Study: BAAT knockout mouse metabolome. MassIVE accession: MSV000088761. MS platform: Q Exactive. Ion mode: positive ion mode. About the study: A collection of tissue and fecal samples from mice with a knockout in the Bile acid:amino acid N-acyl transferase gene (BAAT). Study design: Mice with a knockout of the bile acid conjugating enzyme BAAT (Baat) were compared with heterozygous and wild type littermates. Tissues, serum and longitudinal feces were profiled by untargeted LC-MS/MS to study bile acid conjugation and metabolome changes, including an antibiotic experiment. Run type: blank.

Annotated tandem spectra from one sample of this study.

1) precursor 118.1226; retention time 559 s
strong (>30%): 100.1120 [C6H14N+] 118.1226 [C6H16NO+ (precursor)]
medium (5-30%): 58.0653 [C3H8N+] 72.0808 [C4H10N+] 86.0347 101.1154
weak (<5%): 55.0543 [C4H7+] 57.0450 59.0733 73.0645 [C4H9O+] 73.0841 74.0963 [C4H12N+]
Interpretation: Ion C6H16NO+, likely [M+H]+ of C6H15NO; structure open. Confidence 0.98.
Candidates for C6H15NO [M+H]+, with the chance of each: N,N-Diethylethanolamine, CCN(CC)CCO (0.37) | 3-(ethylamino)butan-2-ol, CCNC(C)C(C)O (0.07) | none of these (0.56)

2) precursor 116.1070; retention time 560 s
strong (>30%): 74.0964 [C4H12N+] 98.0964 [C6H12N+] 116.1068 [C6H14NO+ (precursor)]
medium (5-30%): 55.0545 [C4H7+] 70.0651 [C4H8N+] 71.0854 [C5H11+] 72.0808 [C4H10N+] 73.0840 81.0697 [C6H9+] 98.0712
weak (<5%): 56.0496 [C3H6N+] 57.0699 [C4H9+] 75.0995
Interpretation: Composition C6H14NO+; not identified further. Confidence 1.00.

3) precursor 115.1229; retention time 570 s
strong (>30%): 72.0807 [C4H10N+] 74.0963 [C4H12N+]
medium (5-30%): 55.0545 [C4H7+] 98.0963 [C6H12N+]
weak (<5%): 115.1229 [C6H15N2+ (precursor)]
Interpretation: Composition C6H15N2+; not identified further. Confidence 1.00.

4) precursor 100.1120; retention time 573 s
strong (>30%): 55.0545 [C4H7+] 83.0854 [C6H11+] 100.1120 [C6H14N+ (precursor)]
medium (5-30%): 72.0807 [C4H10N+]
weak (<5%): 58.0652 [C3H8N+]
Interpretation: Composition C6H14N+; not identified further. Class: Organonitrogen compounds. May be an in-source fragment. Confidence 1.00.

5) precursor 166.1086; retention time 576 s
strong (>30%): 120.0807 125.0821 [C5H9N4+]
medium (5-30%): 64.9178 67.0291 [C3H3N2+] 85.9943 93.0448 [C5H5N2+] 124.0871 [C6H10N3+] 149.0819 [C7H9N4+] 166.1087 [C7H12N5+ (precursor)]
weak (<5%): 120.9978
Interpretation: Composition C7H12N5+; not identified further. Confidence 1.00.

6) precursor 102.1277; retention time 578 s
strong (>30%): 102.1277 [C6H16N+ (precursor)]
medium (5-30%): 57.0701 [C4H9+] 58.0653 [C3H8N+] 74.0963 [C4H12N+]
weak (<5%): 60.0809 [C3H10N+] 72.0807 [C4H10N+]
Interpretation: Composition C6H16N+; not identified further. Confidence 1.00.

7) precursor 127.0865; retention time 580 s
strong (>30%): 83.0602 [C4H7N2+] 127.0865 [C6H11N2O+ (precursor)]
medium (5-30%): 58.0652 [C3H8N+] 72.0442 [C3H6NO+] 81.0447 [C4H5N2+] 84.0108 84.0807 [C5H10N+] 109.0757 [C6H9N2+]
weak (<5%): 67.8990 79.9443
Interpretation: Ion C6H11N2O+, likely [M+H]+ of C6H10N2O; structure open. Confidence 0.93.
Candidates, with the chance of each: 2-(3-methylimidazol-3-ium-1-yl)ethanol, C[n+]1ccn(CCO)c1 as [M]+ (0.13) | 3-imidazol-1-ylpropan-1-ol, OCCCn1ccnc1 as [M+H]+ (0.06) | none of these (0.81)

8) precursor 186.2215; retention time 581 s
strong (>30%): 186.2216 [C12H28N+ (precursor)]
medium (5-30%): 57.0700 [C4H9+] 74.0964 [C4H12N+] 121.9661 130.1590 [C8H20N+]
weak (<5%): 62.0268 62.9292 63.9556 71.9673 76.0999 90.9472 105.9884 128.1431 [C8H18N+] 144.9825
Interpretation: Composition C12H28N+; not identified further. Confidence 1.00.

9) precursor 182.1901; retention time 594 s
strong (>30%): 182.1902 [C12H24N+ (precursor)]
medium (5-30%): 55.0544 [C4H7+] 83.0856 [C6H11+] 100.1119 [C6H14N+] 112.9669
weak (<5%): 97.1001 [C7H13+] 126.0671 150.0850
Interpretation: Composition C12H24N+; not identified further. Class: Organonitrogen compounds. Confidence 1.00.

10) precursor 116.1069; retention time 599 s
strong (>30%): 74.0963 [C4H12N+] 98.0963 [C6H12N+] 116.1068 [C6H14NO+ (precursor)]
medium (5-30%): 57.0701 [C4H9+] 70.0651 [C4H8N+] 71.0855 [C5H11+] 72.0807 [C4H10N+] 73.0840 81.0697 [C6H9+]
weak (<5%): 55.0545 [C4H7+] 75.0998 98.0712
Interpretation: Composition C6H14NO+; not identified further. Confidence 1.00.
